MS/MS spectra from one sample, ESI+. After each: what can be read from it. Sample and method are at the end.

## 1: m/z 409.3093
57.0706(7.6) <C4H9+>
67.0549(9.8) <C5H7+>
69.0705(80.1) <C5H9+>
71.0497(68.9) <C4H7O+>
72.9187(6.6)
83.0860(34.9) <C6H11+>
95.0859(11.4) <C7H11+>
107.9064(7.3)
108.1473(6.3)
123.1172(8.5) <C9H15+>
201.1258(7.9)
211.1484(13.8) <C16H19+>
227.1425(8.6) <C16H19O+>
251.1822(7.4)
267.1751(16.6) <C19H23O+>
269.1908(12.4) <C19H25O+>
284.1766(100.0) <C19H24O2+•>
285.1838(32.4) <C19H25O2+>
337.3597(7.7)
349.6746(8.3)
391.3018(10.4)
409.3094(90.6) <C28H41O2+ (precursor)>
Best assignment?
Tentative composition C28H41O2+. Observed at 708 s.

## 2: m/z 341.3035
55.0548(7.3) <C4H7+>
57.0341(15.5) <C3H5O+>
57.0706(58.3) <C4H9+>
67.0549(26.2) <C5H7+>
69.0703(21.4) <C5H9+>
71.0860(49.5) <C5H11+>
81.0704(37.6) <C6H9+>
83.0860(19.2) <C6H11+>
85.1015(20.8) <C6H13+>
89.0602(6.2)
95.0858(70.7) <C7H11+>
97.1016(21.4) <C7H13+>
103.0755(6.4) <C5H11O2+>
109.1011(28.6) <C8H13+>
111.1168(11.6) <C8H15+>
117.0915(4.3) <C6H13O2+>
123.1166(6.4) <C9H15+>
174.0911(3.0)
285.2784(7.0) <C18H37O2+ (C3H4O lost)>
301.1405(26.6)
341.3032(100.0) <C21H41O3+ (precursor)>
What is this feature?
The ion is C21H41O3+. Observed at 730 s.

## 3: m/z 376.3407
57.0706(23.7)
67.0548(21.3)
69.0704(17.0)
71.0861(26.7) <C5H11+>
81.0703(42.2) <C6H9+>
83.0859(23.1) <C6H11+>
85.1016(20.3) <C6H13+>
95.0858(64.9) <C7H11+>
97.1014(29.2) <C7H13+>
109.1012(33.5) <C8H13+>
111.1169(11.5) <C8H15+>
123.1167(19.2) <C9H15+>
137.1322(8.4) <C10H17+>
267.2675(6.0) <C18H35O+>
285.2780(13.0) <C18H37O2+ (C3H9NO2 lost)>
341.3034(100.0) <C21H41O3+ (H2O + NH3 lost)>
342.3066(19.1)
Best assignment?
Lipid MG 18:0 (C21H42O4, [M+NH4]+), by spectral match. Branching and the place of the chain on the backbone are not determined. Observed at 732 s.

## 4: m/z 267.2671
55.0548(4.9) <C4H7+>
57.0706(56.4) <C4H9+>
67.0549(44.1) <C5H7+>
69.0704(21.8) <C5H9+>
70.0766(4.2)
71.0860(37.1) <C5H11+>
81.0703(61.0) <C6H9+>
83.0861(32.3) <C6H11+>
85.1017(22.4) <C6H13+>
95.0859(100.0) <C7H11+>
97.1017(21.0) <C7H13+>
98.9844(11.5)
100.0302(4.4)
109.1016(32.2) <C8H13+>
197.0750(5.4)
225.1285(5.5)
225.8536(5.8)
What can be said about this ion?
The ion is C18H35O+. Class: Fatty Acyls. Observed at 735 s.

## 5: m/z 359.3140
55.0548(9.4) <C4H7+>
57.0706(62.7) <C4H9+>
67.0548(30.5) <C5H7+>
69.0705(21.5) <C5H9+>
71.0861(47.2) <C5H11+>
81.0703(61.6) <C6H9+>
83.0859(33.8) <C6H11+>
85.1017(32.4) <C6H13+>
95.0858(100.0) <C7H11+>
97.1015(33.8) <C7H13+>
109.1012(49.5) <C8H13+>
111.1168(12.2) <C8H15+>
123.1165(20.0) <C9H15+>
285.2785(7.1) <C18H37O2+ (C3H6O2 lost)>
341.3037(39.0) <C21H41O3+ (H2O lost)>
342.3080(8.1)
Annotation?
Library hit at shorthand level: MG 18:0 | C21H42O4 | [M+H]+. Observed at 740 s.

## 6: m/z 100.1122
55.0549(21.2) <C4H7+ (C2H7N lost)>
59.0610(83.8)
67.0919(14.0)
73.0216(15.8)
83.0860(100.0) <C6H11+ (NH3 lost)>
100.1124(40.5) <C6H14N+ (precursor)>
Annotation?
The ion is C6H14N+. Observed at 742 s.

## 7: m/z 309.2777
55.0547(26.0) <C4H7+>
67.0548(43.7) <C5H7+>
69.0705(64.6) <C5H9+>
81.0703(83.0) <C6H9+>
83.0860(59.6) <C6H11+>
93.0702(31.2) <C7H9+>
95.0858(100.0) <C7H11+>
97.1014(64.7) <C7H13+>
107.0855(32.7) <C8H11+>
109.1011(60.7) <C8H13+>
119.0857(27.7) <C9H11+>
121.1013(37.3) <C9H13+>
123.1167(31.6) <C9H15+>
133.1011(46.2) <C10H13+>
135.1165(16.7) <C10H15+>
147.1165(29.6) <C11H15+>
149.1323(42.5) <C11H17+>
161.1322(29.2) <C12H17+>
163.1478(33.8) <C12H19+>
175.1482(29.4)
245.2251(78.5)
263.2368(40.2) <C18H31O+ (C2H6O lost)>
What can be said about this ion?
The ion is C20H37O2+. Class: Fatty Acyls. Observed at 761 s.

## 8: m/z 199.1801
63.9512(4.8)
69.0705(30.5) <C5H9+>
72.0450(6.4) <C3H6NO+>
74.0970(100.0) <C4H12N+>
100.0758(26.6) <C5H10NO+ (C6H13N lost)>
111.1165(6.6) <C8H15+ (C3H8N2O lost)>
158.1543(9.7) <C9H20NO+ (C2H3N lost)>
160.1042(6.1)
190.8291(5.1)
199.1795(53.1) <C11H23N2O+ (precursor)>
Identity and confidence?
Ion C11H23N2O+, likely [M+H]+ of C11H22N2O; structure open. Class: Organic carbonic acids and derivatives. Observed at 777 s.
Chance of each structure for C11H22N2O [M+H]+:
  0.20 3-cyclohexyl-1,1-diethylurea, CCN(CC)C(=O)NC1CCCCC1
  0.80 not listed

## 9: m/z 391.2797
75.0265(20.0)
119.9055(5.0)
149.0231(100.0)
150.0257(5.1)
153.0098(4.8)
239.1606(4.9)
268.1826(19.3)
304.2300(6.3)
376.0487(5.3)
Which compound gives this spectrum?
No annotation. Observed at 785 s.

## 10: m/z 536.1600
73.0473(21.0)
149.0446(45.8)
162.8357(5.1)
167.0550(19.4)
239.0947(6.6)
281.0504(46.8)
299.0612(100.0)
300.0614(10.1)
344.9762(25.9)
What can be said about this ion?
Not annotated. Observed at 789 s.

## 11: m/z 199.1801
68.9668(10.7)
69.0704(15.8) <C5H9+>
72.9187(7.1)
74.0970(100.0) <C4H12N+>
74.9994(6.6)
100.0760(15.1) <C5H10NO+ (C6H13N lost)>
148.8118(7.7)
199.1809(44.2) <C11H23N2O+ (precursor)>
Which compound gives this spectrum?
Ion C11H23N2O+, likely [M+H]+ of C11H22N2O; structure open. Class: Organic carbonic acids and derivatives. Observed at 799 s.
Chance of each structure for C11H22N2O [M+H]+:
  0.20 3-cyclohexyl-1,1-diethylurea, CCN(CC)C(=O)NC1CCCCC1
  0.80 not listed

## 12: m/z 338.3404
57.0705(39.1) <C4H9+>
67.0548(37.1) <C5H7+>
69.0704(100.0) <C5H9+>
71.0861(31.8) <C5H11+>
81.0703(81.2) <C6H9+>
83.0859(95.8) <C6H11+>
95.0857(89.8) <C7H11+>
97.0650(33.5) <C6H9O+>
97.1013(98.9) <C7H13+>
100.0758(43.9) <C5H10NO+>
109.1012(54.9) <C8H13+>
111.0804(37.3) <C7H11O+>
111.1169(38.8) <C8H15+>
114.0913(49.2) <C6H12NO+>
121.1011(57.7) <C9H13+>
128.1068(30.6) <C7H14NO+>
135.1164(70.3) <C10H15+>
149.1321(54.5) <C11H17+>
163.1475(32.6) <C12H19+>
303.3036(56.2) <C22H39+ (H2O + NH3 lost)>
321.3138(34.3) <C22H41O+ (NH3 lost)>
338.3399(51.0) <C22H44NO+ (precursor)>
What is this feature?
The ion is C22H44NO+. Class: Fatty Acyls. May be an in-source fragment. Observed at 817 s.

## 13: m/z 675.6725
67.0549(34.9) <C5H7+>
69.0705(82.1) <C5H9+>
81.0704(73.2) <C6H9+>
83.0860(75.1) <C6H11+>
95.0859(83.0) <C7H11+>
97.0651(24.2) <C6H9O+>
97.1015(83.5) <C7H13+>
100.0760(27.6) <C5H10NO+>
107.0856(24.8) <C8H11+>
109.1013(52.0) <C8H13+>
111.0806(29.5) <C7H11O+>
111.1169(34.9) <C8H15+>
114.0914(43.1) <C6H12NO+>
121.1012(54.7) <C9H13+>
123.1168(25.4) <C9H15+>
128.1069(28.6) <C7H14NO+>
135.1166(63.3) <C10H15+>
149.1323(49.7) <C11H17+>
163.1478(32.2) <C12H19+>
303.3039(74.8) <C22H39+>
321.3140(66.1) <C22H41O+>
338.3402(100.0) <C22H44NO+>
Best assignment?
The ion is C44H87N2O2+. Class: Fatty Acyls. Observed at 820 s.

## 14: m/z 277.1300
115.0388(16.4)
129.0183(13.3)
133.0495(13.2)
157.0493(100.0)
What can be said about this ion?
Unassigned. Observed at 824 s.

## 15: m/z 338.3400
55.0550(27.4) <C4H7+>
57.0706(33.3) <C4H9+>
67.0548(35.9) <C5H7+>
69.0704(100.0) <C5H9+>
81.0703(65.8) <C6H9+>
83.0859(83.0) <C6H11+>
95.0857(64.6) <C7H11+>
97.0650(26.9) <C6H9O+>
97.1014(81.6) <C7H13+>
100.0759(33.6) <C5H10NO+>
107.0857(24.0) <C8H11+>
109.1013(43.1) <C8H13+>
111.1168(28.2) <C8H15+>
114.0912(35.4) <C6H12NO+>
121.1012(42.5) <C9H13+>
128.1066(25.4) <C7H14NO+>
135.1166(57.3) <C10H15+>
149.1322(44.5) <C11H17+>
163.1476(23.0) <C12H19+>
303.3020(36.6)
321.3131(26.0)
338.3398(27.8) <C22H44NO+ (precursor)>
What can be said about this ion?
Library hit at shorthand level: FA 22:1 amide | C22H43NO | [M+H]+. (fatty acid amide). Observed at 838 s.

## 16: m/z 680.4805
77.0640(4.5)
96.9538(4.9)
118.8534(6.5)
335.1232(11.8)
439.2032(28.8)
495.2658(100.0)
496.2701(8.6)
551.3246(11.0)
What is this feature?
Unassigned. Observed at 846 s.

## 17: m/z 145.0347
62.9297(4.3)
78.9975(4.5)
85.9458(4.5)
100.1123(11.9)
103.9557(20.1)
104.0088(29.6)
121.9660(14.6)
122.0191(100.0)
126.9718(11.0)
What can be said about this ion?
Unassigned. Observed at 869 s.

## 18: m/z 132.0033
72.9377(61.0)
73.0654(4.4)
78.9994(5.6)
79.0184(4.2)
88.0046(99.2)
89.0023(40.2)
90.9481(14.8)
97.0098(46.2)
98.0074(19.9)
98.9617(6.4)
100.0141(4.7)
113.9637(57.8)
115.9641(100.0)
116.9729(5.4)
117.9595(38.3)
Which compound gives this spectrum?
Not annotated. Observed at 871 s.

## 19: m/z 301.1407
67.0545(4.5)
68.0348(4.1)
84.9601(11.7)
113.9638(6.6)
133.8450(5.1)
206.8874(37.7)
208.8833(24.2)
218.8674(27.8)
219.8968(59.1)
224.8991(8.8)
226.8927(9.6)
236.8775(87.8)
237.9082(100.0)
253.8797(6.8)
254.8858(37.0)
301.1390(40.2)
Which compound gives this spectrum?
Unknown. Observed at 872 s.

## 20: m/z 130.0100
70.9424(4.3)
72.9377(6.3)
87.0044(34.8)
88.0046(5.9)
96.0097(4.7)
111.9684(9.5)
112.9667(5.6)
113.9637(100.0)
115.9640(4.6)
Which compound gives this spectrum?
Unknown. Observed at 874 s.

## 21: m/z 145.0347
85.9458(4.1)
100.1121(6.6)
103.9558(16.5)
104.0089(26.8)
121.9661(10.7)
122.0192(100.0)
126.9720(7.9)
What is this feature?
Unknown. Observed at 880 s.

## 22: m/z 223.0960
113.9637(15.5)
141.9583(13.3)
149.0229(100.0) <C8H5O3+ (C4H10O lost)>
150.0263(5.0)
177.0542(10.5) <C10H9O3+ (C2H6O lost)>
Which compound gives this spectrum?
Best structure, with high confidence: Diethyl phthalate, CCOC(=O)c1ccccc1C(=O)OCC (C12H14O4, [M+H]+). Class: Benzene and substituted derivatives. Observed at 883 s.
Chance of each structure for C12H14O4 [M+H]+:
  0.95 Diethyl phthalate, CCOC(=O)c1ccccc1C(=O)OCC
  0.05 not listed

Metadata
Listed for the study as a whole: Bacteria, Fungi
Mass spectrometer: Q Exactive Plus
Preparation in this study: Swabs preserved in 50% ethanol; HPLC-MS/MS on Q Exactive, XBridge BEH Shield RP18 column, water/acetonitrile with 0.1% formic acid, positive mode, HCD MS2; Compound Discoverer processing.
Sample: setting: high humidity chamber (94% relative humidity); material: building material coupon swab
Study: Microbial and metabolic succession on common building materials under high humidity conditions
Tags: metabolomics, built environment
